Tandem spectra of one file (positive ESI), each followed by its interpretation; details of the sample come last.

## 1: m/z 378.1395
155.0704 999 C8H11O3+
199.0606 990 C9H11O5+
140.0472 812 C7H8O3+•
123.0442 193 C7H7O2+
85.0285 160 C4H5O2+
181.0497 126 C9H9O4+
95.0492 118 C6H7O+
200.0640 118
156.0735 78
141.0504 65
Result: The ion is C15H24NO10+. Observed at 55 s.

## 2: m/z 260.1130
86.0965 999 C5H12N+
224.0918 803 C11H14NO4+
260.1135 754 C11H18NO6+ precursor
132.1021 682 C6H14NO2+
109.0286 670 C6H5O2+
200.0922 652 C9H14NO4+
218.1023 596 C9H16NO5+
101.0598 511 C5H9O2+
216.0326 481
126.0916 454 C7H12NO+
Result: Likely formula C11H17NO6 ([M+H]+, ion C11H18NO6+). Observed at 61 s.

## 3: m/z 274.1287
274.1287 999 C12H20NO6+ precursor
256.1181 386 C12H18NO5+
101.0598 310 C5H9O2+
196.0974 218 C10H14NO3+
156.1020 153 C8H14NO2+
55.0547 131 C4H7+
112.0758 121 C6H10NO+
238.1073 119 C12H16NO4+
232.1181 111 C10H18NO5+
72.0810 107 C4H10N+
Result: The ion is C12H20NO6+. Observed at 62 s.

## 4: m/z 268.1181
176.1072 999 C11H14NO+
204.1022 900 C12H14NO2+
192.1022 520 C11H14NO2+
222.1125 490 C12H16NO3+
114.0915 305 C6H12NO+
134.0967 249 C9H12N+
103.0391 245 C4H7O3+
180.1021 217 C10H14NO2+
255.0611 214
101.0598 180 C5H9O2+
Result: The ion is C13H18NO5+. Observed at 67 s.

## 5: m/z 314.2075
314.2075 999 C15H28N3O4+ precursor
87.0441 393 C4H7O2+
149.0598 355 C9H9O2+
110.0714 353 C5H8N3+
268.2018 241 C14H26N3O2+
156.0767 179 C6H10N3O2+
116.0707 172 C5H10NO2+
84.0809 114 C5H10N+
175.0969 110 C8H15O4+
70.0653 109 C4H8N+
Result: Likely formula C15H27N3O4 ([M+H]+, ion C15H28N3O4+). Observed at 67 s.

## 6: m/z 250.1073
204.1022 999 C12H14NO2+
176.1072 844 C11H14NO+
134.0967 447 C9H12N+
150.0373 417
101.0597 356 C5H9O2+
55.0547 219 C4H7+
158.0965 214 C11H12N+
250.1073 171 C13H16NO4+ precursor
177.1104 112
205.1056 101
Result: The ion is C13H16NO4+. Observed at 68 s.

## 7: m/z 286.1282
176.1072 999 C11H14NO+
204.1021 780 C12H14NO2+
192.1022 589 C11H14NO2+
222.1124 535 C12H16NO3+
180.1019 225 C10H14NO2+
162.0914 191 C10H12NO+
240.1229 147 C12H18NO4+
81.0336 141 C5H5O+
116.0707 132 C5H10NO2+
205.1057 127
Result: Likely formula C13H19NO6 ([M+H]+, ion C13H20NO6+). Observed at 69 s.

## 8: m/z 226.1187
208.1083 999 C10H14N3O2+
226.1187 811 C10H16N3O3+ precursor
140.0822 165 C6H10N3O+
126.0553 133 C6H8NO2+
209.1120 112
87.0442 79 C4H7O2+
210.0764 69
101.0598 58 C5H9O2+
182.0818 49 C9H12NO3+
209.0810 48
Result: Likely formula C10H15N3O3 ([M+H]+, ion C10H16N3O3+). Observed at 69 s.

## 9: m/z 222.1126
176.1073 999 C11H14NO+
222.1128 949 C12H16NO3+ precursor
120.0810 885 C8H10N+
166.1229 809 C10H16NO+
204.1024 735 C12H14NO2+
166.0865 669 C9H12NO2+
200.9730 447
122.0965 419 C8H12N+
155.9746 416
99.0441 367 C5H7O2+
Result: The ion is C12H16NO3+. Observed at 71 s.

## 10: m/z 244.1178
244.1181 999 C11H18NO5+ precursor
198.1129 884 C10H16NO3+
114.0664 636
226.1075 628 C11H16NO4+
101.0598 310 C5H9O2+
138.0918 285 C8H12NO+
184.0972 279 C9H14NO3+
100.0758 228 C5H10NO+
86.0966 189 C5H12N+
199.1082 165
Result: Likely formula C11H17NO5 ([M+H]+, ion C11H18NO5+). Likely class: Carboxylic acids and derivatives. Observed at 71 s.
Possible structures for C11H17NO5 [M+H]+ (probability): CC(C)C(NC(=O)CC=CCC(=O)O)C(=O)O (in silico), p=0.14; something else, p=0.86

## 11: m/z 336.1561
276.1343 999 C14H18N3O3+
258.1237 454 C14H16N3O2+
300.1340 238 C16H18N3O3+
318.1448 187 C16H20N3O4+
336.1587 178 C16H22N3O5+ precursor
246.1236 165 C13H16N3O2+
188.0710 131 C11H10NO2+
180.1022 130 C10H14NO2+
277.1376 126
229.0974 92 C13H13N2O2+
Result: Likely formula C16H21N3O5 ([M+H]+, ion C16H22N3O5+). Observed at 74 s.

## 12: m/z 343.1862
343.1864 999 C16H27N2O6+ precursor
89.0597 35 C4H9O2+
243.1341 33 C11H19N2O4+
101.0598 33 C5H9O2+
86.0965 29 C5H12N+
70.0654 28 C4H8N+
133.0861 25 C6H13O3+
84.0809 24 C5H10N+
163.0757 21 C10H11O2+
181.0500 20 C9H9O4+
Result: Likely formula C16H26N2O6 ([M+H]+, ion C16H27N2O6+). Observed at 75 s.

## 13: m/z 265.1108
122.0715 999 C6H8N3+
113.9639 303
144.0481 259 C6H10NOS+
96.0444 107 C5H6NO+
192.0658 71
123.0749 63
149.0824 43 C7H9N4+
101.0599 42
86.0966 39
131.9746 36
Result: The ion is C12H17N4OS+. Observed at 81 s.

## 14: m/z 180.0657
108.0445 999 C6H6NO+
111.9684 605
134.0603 443 C8H8NO+
152.0707 430 C8H10NO2+
85.0285 356 C4H5O2+
106.0652 246 C7H8N+
127.0392 200 C6H7O3+
139.9636 129
180.0658 117 C9H10NO3+ precursor
121.0649 115 C8H9O+
Result: The ion is C9H10NO3+. Observed at 86 s.
Possible structures (probability): 2-[2-formyl-5-(hydroxymethyl)pyrrol-1-yl]propanoic acid, CC(C(=O)O)n1c(C=O)ccc1CO as [M+H-H2O]+ (in silico), p=0.09; CC1C(=O)OCc2ccc(C=O)n21 as [M+H]+, p=0.08; something else, p=0.83

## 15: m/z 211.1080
149.0598 999 C9H9O2+
105.0336 630 C7H5O+
193.0977 608 C10H13N2O2+
193.9304 452
165.1024 338 C9H13N2O+
211.1080 274 C10H15N2O3+ precursor
170.9141 162
147.0918 162 C9H11N2+
188.9251 159
96.0444 153 C5H6NO+
Result: The ion is C10H15N2O3+. Observed at 89 s.
Possible structures (probability): 2-amino-4-oxo-4-phenylbutanoic acid, NC(CC(=O)c1ccccc1)C(=O)O as [M+NH4]+, p=0.08; Pelopurin A, O=C1C2CCCN2C(=O)C2(O)CCCN12 as [M+H]+, p=0.07; something else, p=0.85

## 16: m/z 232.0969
232.0969 999 C13H14NO3+ precursor
102.0551 227 C4H8NO2+
188.0710 143 C11H10NO2+
146.0602 63 C9H8NO+
74.0603 46 C3H8NO+
86.0966 29
72.0810 29
95.0491 22 C6H7O+
84.0445 21 C4H6NO+
132.1022 19
Result: The ion is C13H14NO3+. Observed at 92 s.

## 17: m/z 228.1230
210.1127 999 C11H16NO3+
183.0656 216 C9H11O4+
110.0602 186 C6H8NO+
101.0598 180 C5H9O2+
165.0547 140 C9H9O3+
211.1161 119
116.0708 96 C5H10NO2+
55.0547 91 C4H7+
210.0762 90
164.1071 85 C10H14NO+
Result: Likely formula C11H17NO4 ([M+H]+, ion C11H18NO4+). Observed at 94 s.

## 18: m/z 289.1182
152.0708 999 C8H10NO2+
134.0603 158 C8H8NO+
153.0741 86
88.0759 42 C4H10NO+
289.1192 36 C15H17N2O4+ precursor
135.0638 26
72.0810 24
198.0555 22
70.0654 22
Result: Likely formula C15H16N2O4 ([M+H]+, ion C15H17N2O4+). Observed at 95 s.

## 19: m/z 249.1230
249.1234 999 C13H17N2O3+ precursor
167.1068 951 C10H15O2+
91.0542 834 C7H7+
231.1129 742 C13H15N2O2+
85.0648 644 C5H9O+
176.1073 599 C11H14NO+
204.1024 463 C12H14NO2+
121.0762 406 C7H9N2+
203.1185 386 C12H15N2O+
120.0810 362 C8H10N+
Result: Best ion formula, uncertain: C13H17N2O3+. Observed at 95 s.

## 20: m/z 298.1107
298.1109 999 C14H20NO4S+ precursor
180.0480 416 C9H10NOS+
280.1005 385 C14H18NO3S+
87.0442 334 C4H7O2+
101.0598 309 C5H9O2+
55.0547 243 C4H7+
81.0701 164 C6H9+
69.0702 154 C5H9+
57.0704 145 C4H9+
83.0857 142 C6H11+
Result: Likely formula C14H19NO4S ([M+H]+, ion C14H20NO4S+). Observed at 100 s.

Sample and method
Species: Homo sapiens
Acquired on: Q Exactive
Study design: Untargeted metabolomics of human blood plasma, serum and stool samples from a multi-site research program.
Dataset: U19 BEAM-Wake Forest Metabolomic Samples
Tags: Serum, Plasma, Fecal
Repository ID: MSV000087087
